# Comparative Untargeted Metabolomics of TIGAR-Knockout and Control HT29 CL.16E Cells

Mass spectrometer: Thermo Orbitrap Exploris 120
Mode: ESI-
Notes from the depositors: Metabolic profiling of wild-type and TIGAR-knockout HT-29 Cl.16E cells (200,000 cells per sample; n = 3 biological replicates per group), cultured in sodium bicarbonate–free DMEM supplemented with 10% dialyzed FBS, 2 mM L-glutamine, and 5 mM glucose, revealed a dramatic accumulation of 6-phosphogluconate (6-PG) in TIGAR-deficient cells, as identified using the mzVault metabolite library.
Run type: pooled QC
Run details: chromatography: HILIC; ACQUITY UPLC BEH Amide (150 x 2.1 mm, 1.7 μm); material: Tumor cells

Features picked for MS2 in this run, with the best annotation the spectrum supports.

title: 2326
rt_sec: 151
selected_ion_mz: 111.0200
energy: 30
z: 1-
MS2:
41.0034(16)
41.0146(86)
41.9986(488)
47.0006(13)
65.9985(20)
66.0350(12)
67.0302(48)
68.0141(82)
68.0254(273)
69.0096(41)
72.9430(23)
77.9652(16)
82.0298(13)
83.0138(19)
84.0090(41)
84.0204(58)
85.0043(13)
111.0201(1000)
Likely formula C4H4N2O2 ([M-H]-, ion C4H3N2O2-).
Annotated peaks: 111.0201 C4H3N2O2- (precursor); 84.0090 C3H2NO2- loss of HCN; 69.0096 C2HN2O- loss of C2H2O; 68.0141 C3H2NO- loss of HNCO; 67.0302 C3H3N2- loss of CO2; 65.9985 C3NO- loss of CH3NO; 41.9986 CNO- loss of C3H3NO
Candidates for C4H4N2O2 [M-H]-, with the chance of each: 0.19 Uracil, O=c1cc[nH]c(=O)[nH]1; 0.11 4-hydroxy-1H-pyrimidin-6-one, O=c1cc(O)nc[nH]1; 0.70 none of these

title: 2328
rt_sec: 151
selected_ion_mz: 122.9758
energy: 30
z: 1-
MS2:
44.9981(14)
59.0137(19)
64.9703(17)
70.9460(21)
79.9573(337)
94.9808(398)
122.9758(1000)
Likely formula C2H4O4S ([M-H]-, ion C2H3O4S-). Class: Organic sulfonic acids and derivatives.
Annotated peaks: 122.9758 C2H3O4S- (precursor); 94.9808 CH3O3S- loss of CO; 64.9703 HO2S- loss of C2H2O2; 59.0137 C2H3O2- loss of O2S
Candidates for C2H4O4S [M-H]-, with the chance of each: 0.48 Sulfoacetaldehyde, O=CCS(=O)(=O)O; 0.04 oxirane-2-sulfonic acid, O=S(=O)(O)C1CO1; 0.48 none of these

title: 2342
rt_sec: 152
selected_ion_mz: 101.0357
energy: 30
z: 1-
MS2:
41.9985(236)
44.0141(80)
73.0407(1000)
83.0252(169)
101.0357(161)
Likely formula C3H6N2O2 ([M-H]-, ion C3H5N2O2-). Class: Carboxylic acids and derivatives.
Annotated peaks: 101.0357 C3H5N2O2- (precursor); 83.0252 C3H3N2O- loss of H2O; 73.0407 C2H5N2O- loss of CO; 44.0141 CH2NO- loss of C2H3NO; 41.9985 CNO- loss of C2H5NO
Candidates for C3H6N2O2 [M-H]-, with the chance of each: 0.31 2-formamidoacetamide, NC(=O)CNC=O; 0.69 none of these

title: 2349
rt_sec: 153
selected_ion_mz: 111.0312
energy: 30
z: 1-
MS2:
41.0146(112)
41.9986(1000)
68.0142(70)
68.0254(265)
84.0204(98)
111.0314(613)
Ion formula C3H3N4O-; adduct and structure open.
Annotated peaks: 111.0314 C3H3N4O- (precursor); 41.9986 CNO- loss of C2H3N3

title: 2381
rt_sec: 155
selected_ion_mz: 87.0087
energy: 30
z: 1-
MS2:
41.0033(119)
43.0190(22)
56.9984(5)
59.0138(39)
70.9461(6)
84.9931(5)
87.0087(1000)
Ion formula C3H3O3-; adduct and structure open.
Annotated peaks: 87.0087 C3H3O3- (precursor); 59.0138 C2H3O2- loss of CO; 56.9984 C2HO2- loss of CH2O; 43.0190 C2H3O- loss of CO2; 41.0033 C2HO- loss of CH2O2

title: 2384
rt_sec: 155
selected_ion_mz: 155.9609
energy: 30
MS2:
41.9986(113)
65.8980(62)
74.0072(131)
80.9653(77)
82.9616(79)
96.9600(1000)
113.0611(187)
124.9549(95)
No confident match or formula.

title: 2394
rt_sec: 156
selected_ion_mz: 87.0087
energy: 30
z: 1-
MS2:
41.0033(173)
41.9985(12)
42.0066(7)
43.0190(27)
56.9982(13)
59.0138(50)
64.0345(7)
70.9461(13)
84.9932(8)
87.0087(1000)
Ion formula C3H3O3-; adduct and structure open.
Annotated peaks: 87.0087 C3H3O3- (precursor); 59.0138 C2H3O2- loss of CO; 56.9982 C2HO2- loss of CH2O; 43.0190 C2H3O- loss of CO2; 41.0033 C2HO- loss of CH2O2

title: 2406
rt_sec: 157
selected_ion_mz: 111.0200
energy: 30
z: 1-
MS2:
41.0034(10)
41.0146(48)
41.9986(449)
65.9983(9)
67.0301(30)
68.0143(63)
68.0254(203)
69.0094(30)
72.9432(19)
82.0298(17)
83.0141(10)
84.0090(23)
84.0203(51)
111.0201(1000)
Likely formula C4H4N2O2 ([M-H]-, ion C4H3N2O2-).
Annotated peaks: 111.0201 C4H3N2O2- (precursor); 84.0090 C3H2NO2- loss of HCN; 69.0094 C2HN2O- loss of C2H2O; 68.0143 C3H2NO- loss of HNCO; 67.0301 C3H3N2- loss of CO2; 41.9986 CNO- loss of C3H3NO
Candidates for C4H4N2O2 [M-H]-, with the chance of each: 0.19 Uracil, O=c1cc[nH]c(=O)[nH]1; 0.11 4-hydroxy-1H-pyrimidin-6-one, O=c1cc(O)nc[nH]1; 0.70 none of these

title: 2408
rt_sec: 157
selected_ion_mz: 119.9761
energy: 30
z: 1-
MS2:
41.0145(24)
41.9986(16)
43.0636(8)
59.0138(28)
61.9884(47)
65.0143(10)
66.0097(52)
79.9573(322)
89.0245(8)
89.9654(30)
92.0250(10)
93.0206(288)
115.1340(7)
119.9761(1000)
Ion formula C2H2NO3S-; adduct and structure open.
Annotated peaks: 119.9761 C2H2NO3S- (precursor); 89.9654 CNO2S- loss of CH2O; 41.9986 CNO- loss of CH2O2S

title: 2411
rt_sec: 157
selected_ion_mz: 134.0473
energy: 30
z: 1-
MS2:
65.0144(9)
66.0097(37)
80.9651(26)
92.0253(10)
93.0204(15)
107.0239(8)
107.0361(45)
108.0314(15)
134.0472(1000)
Likely formula C5H5N5 ([M-H]-, ion C5H4N5-).
Annotated peaks: 134.0472 C5H4N5- (precursor); 107.0361 C4H3N4- loss of HCN; 92.0253 C4H2N3- loss of CH2N2; 65.0144 C3HN2- loss of C2H3N3

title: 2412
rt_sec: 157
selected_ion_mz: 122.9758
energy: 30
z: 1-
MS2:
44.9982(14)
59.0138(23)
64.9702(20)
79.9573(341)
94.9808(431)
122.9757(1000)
Likely formula C2H4O4S ([M-H]-, ion C2H3O4S-). Class: Organic sulfonic acids and derivatives.
Annotated peaks: 122.9757 C2H3O4S- (precursor); 94.9808 CH3O3S- loss of CO; 64.9702 HO2S- loss of C2H2O2; 59.0138 C2H3O2- loss of O2S
Candidates for C2H4O4S [M-H]-, with the chance of each: 0.48 Sulfoacetaldehyde, O=CCS(=O)(=O)O; 0.04 oxirane-2-sulfonic acid, O=S(=O)(O)C1CO1; 0.48 none of these

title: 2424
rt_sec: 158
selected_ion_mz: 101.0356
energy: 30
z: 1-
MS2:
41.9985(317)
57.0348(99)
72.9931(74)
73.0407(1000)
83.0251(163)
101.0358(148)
Ion formula C3H5N2O2-; adduct and structure open. Class: Carboxylic acids and derivatives.
Annotated peaks: 101.0358 C3H5N2O2- (precursor); 83.0251 C3H3N2O- loss of H2O; 73.0407 C2H5N2O- loss of CO; 41.9985 CNO- loss of C2H5NO

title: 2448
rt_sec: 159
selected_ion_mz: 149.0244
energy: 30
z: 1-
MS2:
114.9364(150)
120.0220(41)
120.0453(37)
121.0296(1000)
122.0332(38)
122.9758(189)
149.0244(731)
Ion formula C8H5O3-; adduct and structure open.
Annotated peaks: 149.0244 C8H5O3- (precursor); 121.0296 C7H5O2- loss of CO

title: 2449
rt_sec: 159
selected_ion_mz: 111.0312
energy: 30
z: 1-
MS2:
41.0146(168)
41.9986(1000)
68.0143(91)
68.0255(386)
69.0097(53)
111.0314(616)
Ion formula C3H3N4O-; adduct and structure open.
Annotated peaks: 111.0314 C3H3N4O- (precursor); 69.0097 C2HN2O- loss of CH2N2; 41.9986 CNO- loss of C2H3N3

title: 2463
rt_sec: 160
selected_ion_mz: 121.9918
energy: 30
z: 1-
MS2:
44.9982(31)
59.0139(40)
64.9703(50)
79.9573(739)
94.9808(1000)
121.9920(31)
Likely formula C2H5NO3S ([M-H]-, ion C2H4NO3S-).
Annotated peaks: 121.9920 C2H4NO3S- (precursor); 94.9808 CH3O3S- loss of HCN; 64.9703 HO2S- loss of C2H3NO
Candidates for C2H5NO3S [M-H]-, with the chance of each: 0.10 (methylideneamino) methanesulfonate, C=NOS(C)(=O)=O; 0.03 CS(=O)(=O)OC=N (in silico); 0.87 none of these

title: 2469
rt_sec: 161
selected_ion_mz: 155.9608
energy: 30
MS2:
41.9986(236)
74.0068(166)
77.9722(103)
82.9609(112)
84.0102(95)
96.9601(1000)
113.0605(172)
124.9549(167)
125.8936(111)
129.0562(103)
No confident match or formula.

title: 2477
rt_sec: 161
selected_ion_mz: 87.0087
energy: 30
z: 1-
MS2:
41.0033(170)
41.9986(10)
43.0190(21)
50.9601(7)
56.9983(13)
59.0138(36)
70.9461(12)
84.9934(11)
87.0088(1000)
Ion formula C3H3O3-; adduct and structure open.
Annotated peaks: 87.0088 C3H3O3- (precursor); 59.0138 C2H3O2- loss of CO; 56.9983 C2HO2- loss of CH2O; 43.0190 C2H3O- loss of CO2; 41.0033 C2HO- loss of CH2O2

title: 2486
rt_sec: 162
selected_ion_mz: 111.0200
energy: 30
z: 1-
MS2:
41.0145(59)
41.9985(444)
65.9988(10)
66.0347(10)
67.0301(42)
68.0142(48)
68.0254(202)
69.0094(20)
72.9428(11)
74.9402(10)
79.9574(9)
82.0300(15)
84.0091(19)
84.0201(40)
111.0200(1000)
Likely formula C4H4N2O2 ([M-H]-, ion C4H3N2O2-).
Annotated peaks: 111.0200 C4H3N2O2- (precursor); 84.0091 C3H2NO2- loss of HCN; 69.0094 C2HN2O- loss of C2H2O; 68.0142 C3H2NO- loss of HNCO; 67.0301 C3H3N2- loss of CO2; 41.9985 CNO- loss of C3H3NO
Candidates for C4H4N2O2 [M-H]-, with the chance of each: 0.19 Uracil, O=c1cc[nH]c(=O)[nH]1; 0.11 4-hydroxy-1H-pyrimidin-6-one, O=c1cc(O)nc[nH]1; 0.70 none of these

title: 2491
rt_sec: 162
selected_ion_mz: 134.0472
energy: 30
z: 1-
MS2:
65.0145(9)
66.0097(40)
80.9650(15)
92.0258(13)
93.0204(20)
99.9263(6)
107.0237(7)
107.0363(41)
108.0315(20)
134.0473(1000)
Likely formula C5H5N5 ([M-H]-, ion C5H4N5-).
Annotated peaks: 134.0473 C5H4N5- (precursor); 107.0363 C4H3N4- loss of HCN; 92.0258 C4H2N3- loss of CH2N2; 65.0145 C3HN2- loss of C2H3N3

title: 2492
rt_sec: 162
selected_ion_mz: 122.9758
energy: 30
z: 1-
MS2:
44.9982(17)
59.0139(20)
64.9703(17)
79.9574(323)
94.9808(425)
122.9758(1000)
Likely formula C2H4O4S ([M-H]-, ion C2H3O4S-). Class: Organic sulfonic acids and derivatives.
Annotated peaks: 122.9758 C2H3O4S- (precursor); 94.9808 CH3O3S- loss of CO; 64.9703 HO2S- loss of C2H2O2; 59.0139 C2H3O2- loss of O2S
Candidates for C2H4O4S [M-H]-, with the chance of each: 0.48 Sulfoacetaldehyde, O=CCS(=O)(=O)O; 0.04 oxirane-2-sulfonic acid, O=S(=O)(O)C1CO1; 0.48 none of these
